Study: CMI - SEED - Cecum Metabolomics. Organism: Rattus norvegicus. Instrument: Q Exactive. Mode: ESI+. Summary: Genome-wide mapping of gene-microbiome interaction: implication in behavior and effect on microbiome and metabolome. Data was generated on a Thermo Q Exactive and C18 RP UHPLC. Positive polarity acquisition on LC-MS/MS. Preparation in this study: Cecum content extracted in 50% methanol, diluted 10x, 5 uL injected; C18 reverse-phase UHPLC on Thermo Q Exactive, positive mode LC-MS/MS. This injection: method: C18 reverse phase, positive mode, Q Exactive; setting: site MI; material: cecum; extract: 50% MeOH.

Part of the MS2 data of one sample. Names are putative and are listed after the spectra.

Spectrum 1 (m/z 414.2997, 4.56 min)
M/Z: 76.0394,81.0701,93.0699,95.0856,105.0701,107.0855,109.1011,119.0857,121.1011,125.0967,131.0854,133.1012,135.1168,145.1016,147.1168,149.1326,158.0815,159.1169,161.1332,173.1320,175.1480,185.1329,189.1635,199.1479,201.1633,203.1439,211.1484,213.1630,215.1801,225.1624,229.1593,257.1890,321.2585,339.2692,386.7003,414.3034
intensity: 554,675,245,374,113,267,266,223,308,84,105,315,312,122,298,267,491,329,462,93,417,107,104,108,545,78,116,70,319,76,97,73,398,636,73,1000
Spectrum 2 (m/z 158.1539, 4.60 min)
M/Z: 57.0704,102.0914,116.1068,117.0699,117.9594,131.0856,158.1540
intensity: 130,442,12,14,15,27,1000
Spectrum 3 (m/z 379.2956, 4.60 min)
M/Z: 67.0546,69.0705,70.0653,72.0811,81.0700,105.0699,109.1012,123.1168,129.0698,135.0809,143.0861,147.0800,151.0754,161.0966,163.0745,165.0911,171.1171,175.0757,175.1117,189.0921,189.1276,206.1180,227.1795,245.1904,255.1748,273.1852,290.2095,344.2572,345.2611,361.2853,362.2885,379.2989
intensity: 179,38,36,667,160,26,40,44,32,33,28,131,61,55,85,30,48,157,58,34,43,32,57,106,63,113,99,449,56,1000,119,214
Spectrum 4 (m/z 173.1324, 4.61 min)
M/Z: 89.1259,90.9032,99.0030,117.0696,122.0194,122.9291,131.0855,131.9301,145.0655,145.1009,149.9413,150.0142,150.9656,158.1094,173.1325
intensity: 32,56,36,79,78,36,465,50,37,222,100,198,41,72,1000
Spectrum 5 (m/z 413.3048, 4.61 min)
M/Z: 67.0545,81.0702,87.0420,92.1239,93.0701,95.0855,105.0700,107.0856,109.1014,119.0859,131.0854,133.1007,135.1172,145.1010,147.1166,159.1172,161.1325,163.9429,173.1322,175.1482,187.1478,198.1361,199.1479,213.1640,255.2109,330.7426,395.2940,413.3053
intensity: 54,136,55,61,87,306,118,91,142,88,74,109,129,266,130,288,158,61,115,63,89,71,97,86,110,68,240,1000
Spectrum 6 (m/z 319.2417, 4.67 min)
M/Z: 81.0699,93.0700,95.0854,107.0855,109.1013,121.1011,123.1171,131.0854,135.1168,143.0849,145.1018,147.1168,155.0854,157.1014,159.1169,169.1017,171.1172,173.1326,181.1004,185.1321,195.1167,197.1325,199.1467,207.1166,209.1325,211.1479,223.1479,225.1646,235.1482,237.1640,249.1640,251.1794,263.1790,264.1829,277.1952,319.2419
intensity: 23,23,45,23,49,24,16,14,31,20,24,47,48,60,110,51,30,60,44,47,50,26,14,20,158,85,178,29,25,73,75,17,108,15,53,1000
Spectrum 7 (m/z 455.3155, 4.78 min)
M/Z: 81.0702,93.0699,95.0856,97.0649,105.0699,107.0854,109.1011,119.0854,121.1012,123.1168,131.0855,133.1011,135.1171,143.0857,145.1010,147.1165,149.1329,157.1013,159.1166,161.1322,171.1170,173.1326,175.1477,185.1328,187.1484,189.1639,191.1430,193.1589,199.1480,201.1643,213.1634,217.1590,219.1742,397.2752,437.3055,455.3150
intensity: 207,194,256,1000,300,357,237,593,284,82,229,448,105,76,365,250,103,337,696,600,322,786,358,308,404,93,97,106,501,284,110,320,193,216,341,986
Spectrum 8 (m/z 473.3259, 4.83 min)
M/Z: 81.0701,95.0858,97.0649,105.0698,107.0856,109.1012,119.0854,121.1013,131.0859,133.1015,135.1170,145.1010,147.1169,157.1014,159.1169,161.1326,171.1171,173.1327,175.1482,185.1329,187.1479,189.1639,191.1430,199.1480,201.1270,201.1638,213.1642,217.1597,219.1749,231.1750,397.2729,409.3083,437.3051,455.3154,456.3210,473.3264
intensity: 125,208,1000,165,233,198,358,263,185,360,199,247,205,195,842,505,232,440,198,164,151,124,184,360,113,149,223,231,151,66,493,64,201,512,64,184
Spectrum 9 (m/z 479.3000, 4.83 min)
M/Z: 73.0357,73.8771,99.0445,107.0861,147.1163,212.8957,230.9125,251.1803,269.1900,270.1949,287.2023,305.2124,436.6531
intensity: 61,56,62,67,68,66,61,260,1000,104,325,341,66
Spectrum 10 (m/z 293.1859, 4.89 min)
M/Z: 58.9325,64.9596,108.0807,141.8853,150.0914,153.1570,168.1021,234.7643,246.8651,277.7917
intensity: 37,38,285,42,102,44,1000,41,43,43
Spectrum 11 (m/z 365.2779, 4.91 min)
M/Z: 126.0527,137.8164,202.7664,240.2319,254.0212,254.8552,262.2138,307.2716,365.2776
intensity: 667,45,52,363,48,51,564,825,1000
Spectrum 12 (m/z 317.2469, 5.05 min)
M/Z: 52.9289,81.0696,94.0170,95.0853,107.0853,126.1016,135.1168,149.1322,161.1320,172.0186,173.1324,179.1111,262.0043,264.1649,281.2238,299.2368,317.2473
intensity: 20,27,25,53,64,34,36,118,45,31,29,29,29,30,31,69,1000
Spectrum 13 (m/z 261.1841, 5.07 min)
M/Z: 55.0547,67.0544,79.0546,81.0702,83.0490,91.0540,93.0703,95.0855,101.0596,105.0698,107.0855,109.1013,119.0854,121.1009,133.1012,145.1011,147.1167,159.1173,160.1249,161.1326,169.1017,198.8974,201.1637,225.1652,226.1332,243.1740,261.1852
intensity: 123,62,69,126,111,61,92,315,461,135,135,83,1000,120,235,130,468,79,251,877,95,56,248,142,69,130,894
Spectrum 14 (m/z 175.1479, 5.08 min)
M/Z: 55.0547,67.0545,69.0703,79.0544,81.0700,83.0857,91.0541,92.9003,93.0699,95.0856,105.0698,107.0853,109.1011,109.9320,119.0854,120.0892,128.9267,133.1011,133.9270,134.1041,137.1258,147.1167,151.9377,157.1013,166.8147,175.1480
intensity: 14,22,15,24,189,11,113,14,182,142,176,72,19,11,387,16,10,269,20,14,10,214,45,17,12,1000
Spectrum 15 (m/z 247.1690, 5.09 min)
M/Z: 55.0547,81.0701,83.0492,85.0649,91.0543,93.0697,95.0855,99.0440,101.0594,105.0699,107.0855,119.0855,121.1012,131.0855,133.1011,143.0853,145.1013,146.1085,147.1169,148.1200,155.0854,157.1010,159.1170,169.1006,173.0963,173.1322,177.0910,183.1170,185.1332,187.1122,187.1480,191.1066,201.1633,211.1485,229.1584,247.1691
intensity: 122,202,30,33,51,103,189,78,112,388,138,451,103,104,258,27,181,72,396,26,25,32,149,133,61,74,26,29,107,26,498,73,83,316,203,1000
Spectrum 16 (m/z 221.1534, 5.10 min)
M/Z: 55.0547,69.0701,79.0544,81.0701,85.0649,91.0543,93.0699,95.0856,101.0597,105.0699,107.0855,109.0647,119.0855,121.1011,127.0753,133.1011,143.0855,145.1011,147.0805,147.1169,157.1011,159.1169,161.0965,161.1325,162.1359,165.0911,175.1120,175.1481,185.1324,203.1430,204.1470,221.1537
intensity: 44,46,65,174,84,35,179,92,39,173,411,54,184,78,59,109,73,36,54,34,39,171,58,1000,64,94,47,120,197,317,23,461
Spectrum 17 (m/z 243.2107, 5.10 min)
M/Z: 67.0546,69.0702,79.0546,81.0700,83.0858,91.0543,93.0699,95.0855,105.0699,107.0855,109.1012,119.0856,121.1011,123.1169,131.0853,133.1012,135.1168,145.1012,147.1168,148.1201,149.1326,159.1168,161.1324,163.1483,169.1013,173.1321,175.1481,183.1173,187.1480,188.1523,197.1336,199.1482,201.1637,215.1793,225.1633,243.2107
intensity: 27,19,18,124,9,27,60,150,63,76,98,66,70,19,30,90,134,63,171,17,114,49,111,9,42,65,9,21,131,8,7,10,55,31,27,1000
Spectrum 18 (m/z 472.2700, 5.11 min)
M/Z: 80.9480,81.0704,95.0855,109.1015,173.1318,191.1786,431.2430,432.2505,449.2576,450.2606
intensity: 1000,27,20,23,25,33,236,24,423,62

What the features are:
1 (414.2997): C26H43NO5, seen as [M+H-2H2O]+. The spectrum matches Glycoursodeoxycholic acid, C12(C)CCC(O)CC1CC(O)C1C2CCC2(C)C(C(C)CCC(=O)NCC(=O)O)CCC12 (MSI level 2).
2 (158.1539): C9H20NO+; most likely C9H19NO as [M+H]+. No structure assigned.
3 (379.2956): C22H39N2O3+; most likely C22H38N2O3 as [M+H]+. No structure assigned.
4 (173.1324): Ion formula C13H17+; adduct and structure open.
Ranked candidates: 1,4,4-trimethyl-2,3-dihydronaphthalen-1-ol, CC1(C)CCC(C)(O)c2ccccc21 as [M+H-H2O]+, p=9%; 1,1,6-Trimethyl-1,2-dihydronaphthalene, Cc1ccc2c(c1)C=CCC2(C)C as [M+H]+, p=6%; 2-(5,6,7,8-tetrahydronaphthalen-2-yl)propan-2-ol, CC(C)(O)c1ccc2c(c1)CCCC2 as [M+H-H2O]+, p=5%; other, p=80%
5 (413.3048): Ion formula C27H41O3+; adduct and structure open. Likely class: Steroids and steroid derivatives.
6 (319.2417): Ion formula C24H31+; adduct and structure open. This ion alone may not settle the call.
7 (455.3155): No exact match. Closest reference: enoxolone, CC1(C(=O)O)CCC2(C)CCC3(C)C(=CC(=O)C4C5(C)CCC(O)C(C)(C)C5CCC43C)C2C1 ([M+H-H2O]+ 453.3363), shifted by +1.9793 (+O -CH2). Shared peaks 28, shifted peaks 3. Ion formula C29H43O4+. The scaffold is a hypothesis. Co-elutes with 8, which gives this ion as a fragment: possibly formed in the source.
8 (473.3259): Assigned ions: 455.3154 C29H43O4+, 161.1326 C12H17+, 159.1169 C12H15+, 97.0649 C6H9O+. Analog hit: Asiatic Acid | CC1CCC2(C(=O)O)CCC3(C)C(=CCC4C5(C)CC(O)C(O)C(C)(CO)C5CCC43C)C2C1C | [M+H-H2O]+ | delta +1.9793 | +O -CH2. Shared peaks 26, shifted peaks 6. Ion formula C29H45O5+. Treat the relationship as a lead only.
9 (479.3000): C27H43O7+; most likely C27H42O7 as [M+H]+. No structure assigned.
10 (293.1859): Ion formula C16H25N2O3+; adduct and structure open.
11 (365.2779): [M+Na]+ of C19H38N2O3: Lauramidopropyl betaine, CCCCCCCCCCCC(=O)NCCC[N+](C)(C)CC(=O)[O-], or an isomer much like it. Likely class: Carboxylic acids and derivatives.
Ranked candidates for C19H38N2O3 [M+Na]+: Lauramidopropyl betaine, CCCCCCCCCCCC(=O)NCCC[N+](C)(C)CC(=O)[O-], p=94%; other, p=6%
12 (317.2469): Fragment formulas: 299.2368 C21H31O+, 149.1322 C11H17+, 107.0853 C8H11+. Ion formula C21H33O2+; adduct and structure open.
Ranked candidates for C21H32O2 [M+H]+: C=CC12CCC(O)CC1=CCC1C2CCC2(C)C1CCC2(C)O, p=9%; Methylstenbolone, CC1=CC2(C)C(CCC3C2CCC2(C)C3CCC2(C)O)CC1=O, p=7%; pregnenolone, CC(=O)C1CCC2C3CC=C4CC(O)CCC4(C)C3CCC12C, p=6%; CC12CCC(O)CC1=CCC1C2CCC2(C)C(C3CO3)CCC12, p=3%; other, p=75%
13 (261.1841): Ion formula C17H25O2+; adduct and structure open.
14 (175.1479): Assigned ions: 133.1011 C10H13+, 119.0854 C9H11+. Ion formula C13H19+; adduct and structure open.
15 (247.1690): Ion formula C16H23O2+; adduct and structure open.
16 (221.1534): Ion formula C14H21O2+; adduct and structure open.
17 (243.2107): Ion formula C18H27+; adduct and structure open.
18 (472.2700): Unknown.
